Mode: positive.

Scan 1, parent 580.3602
439.3411 999 C26H47O5+
71.0494 446 C4H7O+
99.0439 389 C5H7O2+
184.0731 310 C5H15NO4P+
440.3448 166
95.0854 151 C7H11+
71.0857 146 C5H11+
57.0703 143 C4H9+
85.1012 126 C6H13+
109.1009 100 C8H13+
81.0700 88 C6H9+
173.0805 72 C8H13O4+
395.3149 70 C24H43O4+
97.1012 63 C7H13+
124.0755 58 C7H10NO+
341.3038 51 C21H41O3+
83.0855 50 C6H11+
86.0963 48 C5H12N+
Best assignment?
Ion formula C28H55NO9P+; adduct and structure open. Eluted at 431 s.

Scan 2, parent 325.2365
293.2105 999 C18H29O3+ loss of CH4O
125.0959 610 C8H13O+
275.1999 513 C18H27O2+ loss of CH6O2
81.0700 292 C6H9+
95.0854 229 C7H11+
307.2273 220 C19H31O3+ loss of H2O
151.1117 203 C10H15O+
67.0546 198 C5H7+
97.1009 190 C7H13+
109.1009 173 C8H13+
71.0858 171 C5H11+
93.0698 171 C7H9+
107.0855 165 C8H11+
121.1006 157 C9H13+
79.0542 156 C6H7+
55.0184 155 C3H3O+
55.0547 154 C4H7+
83.0856 148 C6H11+
Best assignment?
C19H33O4+; most likely C19H32O4 as [M+H]+. No structure assigned. Likely class: Fatty Acyls. Eluted at 431 s.

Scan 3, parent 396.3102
71.0858 999 C5H11+
99.0802 821 C6H11O+
81.0701 733 C6H9+
187.1118 703 C13H15O+
131.0853 663 C10H11+
91.0542 642 C7H7+
117.0698 597 C9H9+
159.1162 573 C12H15+
107.0489 511 C7H7O+
67.0546 460 C5H7+
105.0698 374 C8H9+
93.0699 374 C7H9+
79.0543 374 C6H7+
95.0854 355 C7H11+
119.0855 343 C9H11+
169.1015 341 C13H13+
171.1167 339 C13H15+
83.0856 335 C6H11+
Which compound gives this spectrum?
Level 4: C23H42NO4+. Eluted at 432 s.

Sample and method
Species: Mus musculus
Mass spectrometer: Q Exactive
Preparation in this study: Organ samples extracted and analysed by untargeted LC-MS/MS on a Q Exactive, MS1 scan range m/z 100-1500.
Sex: female
Material: heart
Project: ABX 3D Mouse Plates 22-28
MassIVE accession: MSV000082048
